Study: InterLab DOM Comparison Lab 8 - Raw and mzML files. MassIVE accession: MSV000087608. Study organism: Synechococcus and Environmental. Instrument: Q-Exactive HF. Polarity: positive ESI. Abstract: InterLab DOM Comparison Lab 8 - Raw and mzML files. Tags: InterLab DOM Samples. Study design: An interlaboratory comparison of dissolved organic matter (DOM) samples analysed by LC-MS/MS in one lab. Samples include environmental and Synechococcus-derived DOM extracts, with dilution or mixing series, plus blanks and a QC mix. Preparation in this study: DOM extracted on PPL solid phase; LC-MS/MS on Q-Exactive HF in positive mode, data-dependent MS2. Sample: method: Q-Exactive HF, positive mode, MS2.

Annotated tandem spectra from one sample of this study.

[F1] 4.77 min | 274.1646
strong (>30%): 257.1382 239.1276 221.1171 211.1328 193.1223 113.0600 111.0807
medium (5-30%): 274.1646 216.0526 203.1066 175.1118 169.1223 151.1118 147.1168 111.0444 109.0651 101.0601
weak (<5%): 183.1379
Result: Ion formula C13H24NO5+; adduct and structure open. Confidence 1.00.
Fragment ions: 101.0601 = C5H9O2+; 109.0651 = C7H9O+; 111.0444 = C6H7O2+; 111.0807 = C7H11O+; 113.0600 = C6H9O2+; 147.1168 = C11H15+; 151.1118 = C10H15O+; 169.1223 = C10H17O2+; 175.1118 = C12H15O+ (CH9NO4 lost); 183.1379 = C11H19O2+ (C2H5NO3 lost); 193.1223 = C12H17O2+ (CH7NO3 lost); 203.1066 = C13H15O2+ (H9NO3 lost); 211.1328 = C12H19O3+ (CH5NO2 lost); 221.1171 = C13H17O3+ (2 H2O + NH3 lost); 239.1276 = C13H19O4+ (H2O + NH3 lost); 257.1382 = C13H21O5+ (NH3 lost); 274.1646 = C13H24NO5+ precursor

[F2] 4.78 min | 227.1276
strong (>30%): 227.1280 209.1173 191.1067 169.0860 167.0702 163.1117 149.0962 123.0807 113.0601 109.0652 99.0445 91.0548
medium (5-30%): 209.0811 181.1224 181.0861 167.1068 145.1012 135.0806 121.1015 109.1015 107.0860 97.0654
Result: Likely formula C12H18O4 ([M+H]+, ion C12H19O4+). Confidence 0.92.
Fragment ions: 91.0548 = C7H7+; 97.0654 = C6H9O+; 99.0445 = C5H7O2+; 107.0860 = C8H11+; 109.0652 = C7H9O+; 109.1015 = C8H13+; 113.0601 = C6H9O2+; 121.1015 = C9H13+; 123.0807 = C8H11O+; 135.0806 = C9H11O+ (C3H8O3 lost); 145.1012 = C11H13+ (CH6O4 lost); 149.0962 = C10H13O+ (C2H6O3 lost); 163.1117 = C11H15O+ (CH2O2 + H2O lost); 167.0702 = C9H11O3+ (C3H8O lost); 167.1068 = C10H15O2+ (C2H4O2 lost); 169.0860 = C9H13O3+ (C3H6O lost); 181.0861 = C10H13O3+ (C2H6O lost); 181.1224 = C11H17O2+ (CH2O2 lost); 191.1067 = C12H15O2+ (2 H2O lost); 209.1173 = C12H17O3+ (H2O lost); 227.1280 = C12H19O4+ precursor

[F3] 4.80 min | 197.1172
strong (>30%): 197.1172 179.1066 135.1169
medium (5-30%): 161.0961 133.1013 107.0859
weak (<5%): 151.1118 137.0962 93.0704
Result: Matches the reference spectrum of Loliolide. Formula C11H16O3, ion [M+H]+, structure CC1(C)CC(O)CC2(C)OC(=O)C=C12. Class: Benzofurans.
Fragment ions: 93.0704 = C7H9+; 107.0859 = C8H11+ (C3H6O3 lost); 133.1013 = C10H13+ (CH2O2 + H2O lost); 135.1169 = C10H15+ (CH2O3 lost); 137.0962 = C9H13O+ (C2H4O2 lost); 151.1118 = C10H15O+ (CH2O2 lost); 161.0961 = C11H13O+ (2 H2O lost); 179.1066 = C11H15O2+ (H2O lost); 197.1172 = C11H17O3+ precursor

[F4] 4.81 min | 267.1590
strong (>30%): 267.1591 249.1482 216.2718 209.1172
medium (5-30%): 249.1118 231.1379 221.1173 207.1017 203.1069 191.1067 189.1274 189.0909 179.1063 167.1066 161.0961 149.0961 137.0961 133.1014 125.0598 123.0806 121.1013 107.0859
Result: Ion formula C15H23O4+; adduct and structure open. Confidence 1.00.
Possible structures (probability): CC1=COC2OC3(C)CCC4C(C)CCC1C24OO3 as [M+H]+ 0.09; Dihydroartemisinin, CC1CCC2C(C)C(O)OC3OC4(C)CCC1C32OO4 as [M+H-H2O]+ 0.04; something else 0.87
Fragment ions: 107.0859 = C8H11+; 121.1013 = C9H13+; 123.0806 = C8H11O+; 125.0598 = C7H9O2+; 133.1014 = C10H13+; 137.0961 = C9H13O+; 149.0961 = C10H13O+; 161.0961 = C11H13O+; 167.1066 = C10H15O2+; 179.1063 = C11H15O2+ (C4H8O2 lost); 189.0909 = C12H13O2+ (C3H10O2 lost); 189.1274 = C13H17O+ (C2H6O3 lost); 191.1067 = C12H15O2+ (C3H8O2 lost); 203.1069 = C13H15O2+ (C2H8O2 lost); 207.1017 = C12H15O3+ (C3H8O lost); 209.1172 = C12H17O3+ (C3H6O lost); 221.1173 = C13H17O3+ (C2H6O lost); 231.1379 = C15H19O2+ (2 H2O lost); 249.1482 = C15H21O3+ (H2O lost); 267.1591 = C15H23O4+ precursor

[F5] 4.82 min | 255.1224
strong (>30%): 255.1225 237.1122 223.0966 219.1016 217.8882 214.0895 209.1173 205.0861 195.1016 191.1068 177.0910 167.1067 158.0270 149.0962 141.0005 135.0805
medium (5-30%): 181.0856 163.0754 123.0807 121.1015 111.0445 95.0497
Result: Ion formula C13H19O5+; adduct and structure open. Confidence 1.00.
Fragment ions: 95.0497 = C6H7O+; 111.0445 = C6H7O2+; 121.1015 = C9H13+; 123.0807 = C8H11O+; 135.0805 = C9H11O+; 149.0962 = C10H13O+; 163.0754 = C10H11O2+ (C3H8O3 lost); 167.1067 = C10H15O2+ (C3H4O3 lost); 177.0910 = C11H13O2+ (C2H6O3 lost); 181.0856 = C10H13O3+ (C3H6O2 lost); 191.1068 = C12H15O2+ (CH2O2 + H2O lost); 195.1016 = C11H15O3+ (C2H4O2 lost); 205.0861 = C12H13O3+ (CH6O2 lost); 209.1173 = C12H17O3+ (CH2O2 lost); 219.1016 = C13H15O3+ (2 H2O lost); 223.0966 = C12H15O4+ (CH4O lost); 237.1122 = C13H17O4+ (H2O lost); 255.1225 = C13H19O5+ precursor

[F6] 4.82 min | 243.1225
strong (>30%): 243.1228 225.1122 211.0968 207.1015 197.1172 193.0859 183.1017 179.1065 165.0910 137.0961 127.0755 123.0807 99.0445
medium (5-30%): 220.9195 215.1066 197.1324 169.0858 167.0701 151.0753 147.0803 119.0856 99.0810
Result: Likely formula C12H18O5 ([M+H]+, ion C12H19O5+). Confidence 0.83.
Fragment ions: 99.0445 = C5H7O2+; 99.0810 = C6H11O+; 119.0856 = C9H11+; 123.0807 = C8H11O+; 127.0755 = C7H11O2+; 137.0961 = C9H13O+; 147.0803 = C10H11O+ (C2H8O4 lost); 151.0753 = C9H11O2+ (C3H8O3 lost); 165.0910 = C10H13O2+ (C2H6O3 lost); 167.0701 = C9H11O3+ (C3H8O2 lost); 169.0858 = C9H13O3+ (C3H6O2 lost); 179.1065 = C11H15O2+ (CH2O2 + H2O lost); 183.1017 = C10H15O3+ (C2H4O2 lost); 193.0859 = C11H13O3+ (CH6O2 lost); 197.1172 = C11H17O3+ (CH2O2 lost); 207.1015 = C12H15O3+ (2 H2O lost); 211.0968 = C11H15O4+ (CH4O lost); 225.1122 = C12H17O4+ (H2O lost); 243.1228 = C12H19O5+ precursor

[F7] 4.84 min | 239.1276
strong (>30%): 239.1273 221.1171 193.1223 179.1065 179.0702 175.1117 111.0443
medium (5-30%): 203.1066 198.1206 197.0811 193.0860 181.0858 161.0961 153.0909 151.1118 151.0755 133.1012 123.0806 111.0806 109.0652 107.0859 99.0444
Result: Ion formula C13H19O4+; adduct and structure open. Confidence 1.00.
Fragment ions: 99.0444 = C5H7O2+; 107.0859 = C8H11+; 109.0652 = C7H9O+; 111.0443 = C6H7O2+; 111.0806 = C7H11O+; 123.0806 = C8H11O+; 133.1012 = C10H13+; 151.0755 = C9H11O2+ (C4H8O2 lost); 151.1118 = C10H15O+ (C3H4O3 lost); 153.0909 = C9H13O2+ (C4H6O2 lost); 161.0961 = C11H13O+ (C2H6O3 lost); 175.1117 = C12H15O+ (CH2O2 + H2O lost); 179.0702 = C10H11O3+ (C3H8O lost); 179.1065 = C11H15O2+ (C2H4O2 lost); 181.0858 = C10H13O3+ (C3H6O lost); 193.0860 = C11H13O3+ (C2H6O lost); 193.1223 = C12H17O2+ (CH2O2 lost); 197.0811 = C10H13O4+ (C3H6 lost); 203.1066 = C13H15O2+ (2 H2O lost); 221.1171 = C13H17O3+ (H2O lost); 239.1273 = C13H19O4+ precursor

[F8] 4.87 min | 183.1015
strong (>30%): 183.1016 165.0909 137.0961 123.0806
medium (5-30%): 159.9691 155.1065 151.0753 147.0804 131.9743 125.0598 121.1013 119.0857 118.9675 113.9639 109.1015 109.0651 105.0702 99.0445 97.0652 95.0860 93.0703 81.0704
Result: Ion formula C10H15O3+; adduct and structure open. Confidence 0.99. May be an in-source fragment of F6.
Fragment ions: 81.0704 = C6H9+; 93.0703 = C7H9+ (C3H6O3 lost); 95.0860 = C7H11+ (C3H4O3 lost); 97.0652 = C6H9O+ (C4H6O2 lost); 99.0445 = C5H7O2+ (C5H8O lost); 105.0702 = C8H9+ (C2H6O3 lost); 109.0651 = C7H9O+ (C3H6O2 lost); 109.1015 = C8H13+ (C2H2O3 lost); 119.0857 = C9H11+ (CH2O2 + H2O lost); 121.1013 = C9H13+ (CH2O3 lost); 123.0806 = C8H11O+ (C2H4O2 lost); 125.0598 = C7H9O2+ (C3H6O lost); 137.0961 = C9H13O+ (CH2O2 lost); 147.0804 = C10H11O+ (2 H2O lost); 151.0753 = C9H11O2+ (CH4O lost); 155.1065 = C9H15O2+ (CO lost); 165.0909 = C10H13O2+ (H2O lost); 183.1016 = C10H15O3+ precursor

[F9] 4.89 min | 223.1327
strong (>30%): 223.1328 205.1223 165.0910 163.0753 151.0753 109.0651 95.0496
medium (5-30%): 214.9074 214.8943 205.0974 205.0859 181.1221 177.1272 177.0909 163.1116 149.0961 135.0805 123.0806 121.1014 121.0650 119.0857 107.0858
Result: Ion formula C13H19O3+; adduct and structure open. Confidence 1.00.
Fragment ions: 95.0496 = C6H7O+; 107.0858 = C8H11+; 109.0651 = C7H9O+; 119.0857 = C9H11+; 121.0650 = C8H9O+; 121.1014 = C9H13+; 123.0806 = C8H11O+; 135.0805 = C9H11O+ (C4H8O2 lost); 149.0961 = C10H13O+ (C3H6O2 lost); 151.0753 = C9H11O2+ (C4H8O lost); 163.0753 = C10H11O2+ (C3H8O lost); 163.1116 = C11H15O+ (C2H4O2 lost); 165.0910 = C10H13O2+ (C3H6O lost); 177.0909 = C11H13O2+ (C2H6O lost); 177.1272 = C12H17O+ (CH2O2 lost); 181.1221 = C11H17O2+ (C2H2O lost); 205.1223 = C13H17O2+ (H2O lost); 223.1328 = C13H19O3+ precursor

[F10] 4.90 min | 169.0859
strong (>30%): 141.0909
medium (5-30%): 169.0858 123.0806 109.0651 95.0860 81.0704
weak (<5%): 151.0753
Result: Ion formula C9H13O3+; adduct and structure open. Confidence 1.00.
Fragment ions: 81.0704 = C6H9+ (C3H4O3 lost); 95.0860 = C7H11+ (C2H2O3 lost); 109.0651 = C7H9O+ (C2H4O2 lost); 123.0806 = C8H11O+ (CH2O2 lost); 141.0909 = C8H13O2+ (CO lost); 151.0753 = C9H11O2+ (H2O lost); 169.0858 = C9H13O3+ precursor

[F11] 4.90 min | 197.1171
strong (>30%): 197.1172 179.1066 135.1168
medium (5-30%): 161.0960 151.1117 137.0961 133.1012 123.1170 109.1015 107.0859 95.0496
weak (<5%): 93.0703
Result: C11H16O3, seen as [M+H]+. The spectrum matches Loliolide, CC1(C)CC(O)CC2(C)OC(=O)C=C12 (MSI level 2). (Organoheterocyclic compounds > Benzofurans).
Fragment ions: 93.0703 = C7H9+; 95.0496 = C6H7O+; 107.0859 = C8H11+ (C3H6O3 lost); 109.1015 = C8H13+ (C3H4O3 lost); 123.1170 = C9H15+ (C2H2O3 lost); 133.1012 = C10H13+ (CH2O2 + H2O lost); 135.1168 = C10H15+ (CH2O3 lost); 137.0961 = C9H13O+ (C2H4O2 lost); 151.1117 = C10H15O+ (CH2O2 lost); 161.0960 = C11H13O+ (2 H2O lost); 179.1066 = C11H15O2+ (H2O lost); 197.1172 = C11H17O3+ precursor

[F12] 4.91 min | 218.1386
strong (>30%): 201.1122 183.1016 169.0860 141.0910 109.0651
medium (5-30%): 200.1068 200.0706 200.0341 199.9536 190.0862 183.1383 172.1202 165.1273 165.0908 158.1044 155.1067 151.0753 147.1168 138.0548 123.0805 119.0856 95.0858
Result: Ion formula C10H20NO4+; adduct and structure open. Confidence 1.00.
Fragment ions: 95.0858 = C7H11+; 109.0651 = C7H9O+; 119.0856 = C9H11+ (CH9NO4 lost); 123.0805 = C8H11O+ (C2H9NO3 lost); 141.0910 = C8H13O2+ (C2H7NO2 lost); 151.0753 = C9H11O2+ (CH9NO2 lost); 155.1067 = C9H15O2+ (CH5NO2 lost); 165.0908 = C10H13O2+ (2 H2O + NH3 lost); 169.0860 = C9H13O3+ (CH7NO lost); 183.1016 = C10H15O3+ (H2O + NH3 lost); 201.1122 = C10H17O4+ (NH3 lost)

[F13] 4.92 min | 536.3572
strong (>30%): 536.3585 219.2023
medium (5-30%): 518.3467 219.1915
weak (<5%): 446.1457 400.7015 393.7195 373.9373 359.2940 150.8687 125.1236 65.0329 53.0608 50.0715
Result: Unknown.

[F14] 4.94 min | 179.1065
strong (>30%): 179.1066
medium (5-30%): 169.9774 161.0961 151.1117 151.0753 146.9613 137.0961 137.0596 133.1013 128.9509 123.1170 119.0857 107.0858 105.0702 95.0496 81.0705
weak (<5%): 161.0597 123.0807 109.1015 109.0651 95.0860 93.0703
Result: Ion formula C11H15O2+; adduct and structure open. Confidence 1.00.
Fragment ions: 81.0705 = C6H9+ (C5H6O2 lost); 93.0703 = C7H9+ (C4H6O2 lost); 95.0496 = C6H7O+ (C5H8O lost); 95.0860 = C7H11+ (C4H4O2 lost); 105.0702 = C8H9+ (C3H6O2 lost); 107.0858 = C8H11+ (C3H4O2 lost); 109.0651 = C7H9O+ (C4H6O lost); 109.1015 = C8H13+ (C3H2O2 lost); 119.0857 = C9H11+ (C2H4O2 lost); 123.0807 = C8H11O+ (C3H4O lost); 123.1170 = C9H15+ (C2O2 lost); 133.1013 = C10H13+ (CH2O2 lost); 137.0596 = C8H9O2+ (C3H6 lost); 137.0961 = C9H13O+ (C2H2O lost); 151.0753 = C9H11O2+ (C2H4 lost); 151.1117 = C10H15O+ (CO lost); 161.0961 = C11H13O+ (H2O lost); 179.1066 = C11H15O2+ precursor

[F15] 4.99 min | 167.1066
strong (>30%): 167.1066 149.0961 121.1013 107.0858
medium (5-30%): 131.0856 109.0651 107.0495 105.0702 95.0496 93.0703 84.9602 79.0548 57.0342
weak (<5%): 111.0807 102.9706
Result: Ion formula C10H15O2+; adduct and structure open. Confidence 1.00.
Fragment ions: 57.0342 = C3H5O+; 79.0548 = C6H7+ (C4H8O2 lost); 93.0703 = C7H9+ (C3H6O2 lost); 95.0496 = C6H7O+ (C4H8O lost); 105.0702 = C8H9+ (C2H6O2 lost); 107.0495 = C7H7O+ (C3H8O lost); 107.0858 = C8H11+ (C2H4O2 lost); 109.0651 = C7H9O+ (C3H6O lost); 111.0807 = C7H11O+ (C3H4O lost); 121.1013 = C9H13+ (CH2O2 lost); 131.0856 = C10H11+ (2 H2O lost); 149.0961 = C10H13O+ (H2O lost); 167.1066 = C10H15O2+ precursor

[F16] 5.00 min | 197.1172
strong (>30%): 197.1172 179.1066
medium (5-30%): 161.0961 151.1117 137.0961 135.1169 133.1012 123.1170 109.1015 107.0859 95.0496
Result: Putatively Loliolide (C11H16O3, [M+H]+): CC1(C)CC(O)CC2(C)OC(=O)C=C12. Compound class: Benzofurans.
Fragment ions: 95.0496 = C6H7O+; 107.0859 = C8H11+ (C3H6O3 lost); 109.1015 = C8H13+ (C3H4O3 lost); 123.1170 = C9H15+ (C2H2O3 lost); 133.1012 = C10H13+ (CH2O2 + H2O lost); 135.1169 = C10H15+ (CH2O3 lost); 137.0961 = C9H13O+ (C2H4O2 lost); 151.1117 = C10H15O+ (CH2O2 lost); 161.0961 = C11H13O+ (2 H2O lost); 179.1066 = C11H15O2+ (H2O lost); 197.1172 = C11H17O3+ precursor

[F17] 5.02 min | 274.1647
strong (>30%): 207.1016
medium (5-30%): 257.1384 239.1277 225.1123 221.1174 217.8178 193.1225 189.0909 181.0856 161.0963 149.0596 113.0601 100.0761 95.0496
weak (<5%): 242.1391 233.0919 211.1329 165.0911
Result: Ion formula C13H24NO5+; adduct and structure open. Confidence 1.00.
Fragment ions: 95.0496 = C6H7O+; 113.0601 = C6H9O2+; 149.0596 = C9H9O2+; 161.0963 = C11H13O+; 165.0911 = C10H13O2+; 181.0856 = C10H13O3+ (C3H11NO2 lost); 189.0909 = C12H13O2+ (CH11NO3 lost); 193.1225 = C12H17O2+ (CH7NO3 lost); 207.1016 = C12H15O3+ (CH9NO2 lost); 211.1329 = C12H19O3+ (CH5NO2 lost); 221.1174 = C13H17O3+ (2 H2O + NH3 lost); 225.1123 = C12H17O4+ (CH7NO lost); 239.1277 = C13H19O4+ (H2O + NH3 lost); 242.1391 = C12H20NO4+ (CH4O lost); 257.1384 = C13H21O5+ (NH3 lost)

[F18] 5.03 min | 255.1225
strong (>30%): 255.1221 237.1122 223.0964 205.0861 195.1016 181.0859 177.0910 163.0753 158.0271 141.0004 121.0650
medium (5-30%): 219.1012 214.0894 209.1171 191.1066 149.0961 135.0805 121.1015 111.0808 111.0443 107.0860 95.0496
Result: Likely formula C13H18O5 ([M+H]+, ion C13H19O5+). Confidence 0.84.
Fragment ions: 95.0496 = C6H7O+; 107.0860 = C8H11+; 111.0443 = C6H7O2+; 111.0808 = C7H11O+; 121.0650 = C8H9O+; 121.1015 = C9H13+; 135.0805 = C9H11O+; 149.0961 = C10H13O+; 163.0753 = C10H11O2+ (C3H8O3 lost); 177.0910 = C11H13O2+ (C2H6O3 lost); 181.0859 = C10H13O3+ (C3H6O2 lost); 191.1066 = C12H15O2+ (CH2O2 + H2O lost); 195.1016 = C11H15O3+ (C2H4O2 lost); 205.0861 = C12H13O3+ (CH6O2 lost); 209.1171 = C12H17O3+ (CH2O2 lost); 219.1012 = C13H15O3+ (2 H2O lost); 223.0964 = C12H15O4+ (CH4O lost); 237.1122 = C13H17O4+ (H2O lost); 255.1221 = C13H19O5+ precursor

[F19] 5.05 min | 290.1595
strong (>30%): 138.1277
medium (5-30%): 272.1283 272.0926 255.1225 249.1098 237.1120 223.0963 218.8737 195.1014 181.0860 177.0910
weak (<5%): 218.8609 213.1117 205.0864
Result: Ion formula C13H24NO6+; adduct and structure open. Confidence 0.99.
Fragment ions: 177.0910 = C11H13O2+; 181.0860 = C10H13O3+; 195.1014 = C11H15O3+ (C2H9NO3 lost); 205.0864 = C12H13O3+ (CH11NO3 lost); 213.1117 = C11H17O4+ (C2H7NO2 lost); 223.0963 = C12H15O4+ (CH9NO2 lost); 237.1120 = C13H17O4+ (2 H2O + NH3 lost); 255.1225 = C13H19O5+ (H2O + NH3 lost)

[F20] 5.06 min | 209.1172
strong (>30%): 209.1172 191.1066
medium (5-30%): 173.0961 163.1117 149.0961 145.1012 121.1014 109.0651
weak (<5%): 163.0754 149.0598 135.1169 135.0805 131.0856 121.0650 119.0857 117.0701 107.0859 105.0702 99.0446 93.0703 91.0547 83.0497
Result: Ion formula C12H17O3+; adduct and structure open. Confidence 1.00. May be an in-source fragment of F18.
Fragment ions: 83.0497 = C5H7O+; 91.0547 = C7H7+; 93.0703 = C7H9+; 99.0446 = C5H7O2+; 105.0702 = C8H9+; 107.0859 = C8H11+; 109.0651 = C7H9O+; 117.0701 = C9H9+ (C3H8O3 lost); 119.0857 = C9H11+ (C3H6O3 lost); 121.0650 = C8H9O+ (C4H8O2 lost); 121.1014 = C9H13+ (C3H4O3 lost); 131.0856 = C10H11+ (C2H6O3 lost); 135.0805 = C9H11O+ (C3H6O2 lost); 135.1169 = C10H15+ (C2H2O3 lost); 145.1012 = C11H13+ (CH2O2 + H2O lost); 149.0598 = C9H9O2+ (C3H8O lost); 149.0961 = C10H13O+ (C2H4O2 lost); 163.0754 = C10H11O2+ (C2H6O lost); 163.1117 = C11H15O+ (CH2O2 lost); 173.0961 = C12H13O+ (2 H2O lost); 191.1066 = C12H15O2+ (H2O lost); 209.1172 = C12H17O3+ precursor

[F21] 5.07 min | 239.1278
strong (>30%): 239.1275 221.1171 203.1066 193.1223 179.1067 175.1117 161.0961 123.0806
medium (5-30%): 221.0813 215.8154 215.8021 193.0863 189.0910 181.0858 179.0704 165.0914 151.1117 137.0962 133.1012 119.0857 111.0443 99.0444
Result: Ion formula C13H19O4+; adduct and structure open. Confidence 1.00.
Fragment ions: 99.0444 = C5H7O2+; 111.0443 = C6H7O2+; 119.0857 = C9H11+; 123.0806 = C8H11O+; 133.1012 = C10H13+; 137.0962 = C9H13O+; 151.1117 = C10H15O+ (C3H4O3 lost); 161.0961 = C11H13O+ (C2H6O3 lost); 165.0914 = C10H13O2+ (C3H6O2 lost); 175.1117 = C12H15O+ (CH2O2 + H2O lost); 179.0704 = C10H11O3+ (C3H8O lost); 179.1067 = C11H15O2+ (C2H4O2 lost); 181.0858 = C10H13O3+ (C3H6O lost); 189.0910 = C12H13O2+ (CH6O2 lost); 193.0863 = C11H13O3+ (C2H6O lost); 193.1223 = C12H17O2+ (CH2O2 lost); 203.1066 = C13H15O2+ (2 H2O lost); 221.1171 = C13H17O3+ (H2O lost); 239.1275 = C13H19O4+ precursor

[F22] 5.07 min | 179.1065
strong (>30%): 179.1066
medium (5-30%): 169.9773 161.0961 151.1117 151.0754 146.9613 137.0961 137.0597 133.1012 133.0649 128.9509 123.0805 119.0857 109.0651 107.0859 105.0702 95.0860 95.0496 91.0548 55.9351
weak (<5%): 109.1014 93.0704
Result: Ion formula C11H15O2+; adduct and structure open. Confidence 1.00.
Fragment ions: 91.0548 = C7H7+ (C4H8O2 lost); 93.0704 = C7H9+ (C4H6O2 lost); 95.0496 = C6H7O+ (C5H8O lost); 95.0860 = C7H11+ (C4H4O2 lost); 105.0702 = C8H9+ (C3H6O2 lost); 107.0859 = C8H11+ (C3H4O2 lost); 109.0651 = C7H9O+ (C4H6O lost); 109.1014 = C8H13+ (C3H2O2 lost); 119.0857 = C9H11+ (C2H4O2 lost); 123.0805 = C8H11O+ (C3H4O lost); 133.0649 = C9H9O+ (C2H6O lost); 133.1012 = C10H13+ (CH2O2 lost); 137.0597 = C8H9O2+ (C3H6 lost); 137.0961 = C9H13O+ (C2H2O lost); 151.0754 = C9H11O2+ (C2H4 lost); 151.1117 = C10H15O+ (CO lost); 161.0961 = C11H13O+ (H2O lost); 179.1066 = C11H15O2+ precursor

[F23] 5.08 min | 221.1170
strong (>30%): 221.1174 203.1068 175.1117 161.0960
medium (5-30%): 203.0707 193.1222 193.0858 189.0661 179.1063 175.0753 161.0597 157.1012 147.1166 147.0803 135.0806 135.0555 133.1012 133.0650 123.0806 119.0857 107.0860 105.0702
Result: Ion formula C13H17O3+; adduct and structure open. Confidence 1.00.
Fragment ions: 105.0702 = C8H9+; 107.0860 = C8H11+; 119.0857 = C9H11+; 123.0806 = C8H11O+ (C5H6O2 lost); 133.0650 = C9H9O+ (C4H8O2 lost); 133.1012 = C10H13+ (C3H4O3 lost); 135.0806 = C9H11O+ (C4H6O2 lost); 147.0803 = C10H11O+ (C3H6O2 lost); 147.1166 = C11H15+ (C2H2O3 lost); 157.1012 = C12H13+ (CH2O2 + H2O lost); 161.0597 = C10H9O2+ (C3H8O lost); 161.0960 = C11H13O+ (C2H4O2 lost); 175.0753 = C11H11O2+ (C2H6O lost); 175.1117 = C12H15O+ (CH2O2 lost); 179.1063 = C11H15O2+ (C2H2O lost); 193.0858 = C11H13O3+ (C2H4 lost); 193.1222 = C12H17O2+ (CO lost); 203.1068 = C13H15O2+ (H2O lost); 221.1174 = C13H17O3+ precursor

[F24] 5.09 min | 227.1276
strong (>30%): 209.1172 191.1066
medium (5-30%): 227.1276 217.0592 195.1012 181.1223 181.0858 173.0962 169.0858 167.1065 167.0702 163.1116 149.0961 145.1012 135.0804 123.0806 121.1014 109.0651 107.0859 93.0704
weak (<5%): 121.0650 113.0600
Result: Ion formula C12H19O4+; adduct and structure open. Confidence 1.00.
Fragment ions: 93.0704 = C7H9+; 107.0859 = C8H11+; 109.0651 = C7H9O+; 113.0600 = C6H9O2+; 121.0650 = C8H9O+; 121.1014 = C9H13+; 123.0806 = C8H11O+; 135.0804 = C9H11O+ (C3H8O3 lost); 145.1012 = C11H13+ (CH6O4 lost); 149.0961 = C10H13O+ (C2H6O3 lost); 163.1116 = C11H15O+ (CH2O2 + H2O lost); 167.0702 = C9H11O3+ (C3H8O lost); 167.1065 = C10H15O2+ (C2H4O2 lost); 169.0858 = C9H13O3+ (C3H6O lost); 173.0962 = C12H13O+ (3 H2O lost); 181.0858 = C10H13O3+ (C2H6O lost); 181.1223 = C11H17O2+ (CH2O2 lost); 191.1066 = C12H15O2+ (2 H2O lost); 195.1012 = C11H15O3+ (CH4O lost); 209.1172 = C12H17O3+ (H2O lost); 227.1276 = C12H19O4+ precursor

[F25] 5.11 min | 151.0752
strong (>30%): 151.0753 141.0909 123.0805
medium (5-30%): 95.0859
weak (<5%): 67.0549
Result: Ion formula C9H11O2+; adduct and structure open. Confidence 1.00.
Fragment ions: 67.0549 = C5H7+ (C4H4O2 lost); 95.0859 = C7H11+ (C2O2 lost); 123.0805 = C8H11O+ (CO lost); 151.0753 = C9H11O2+ precursor
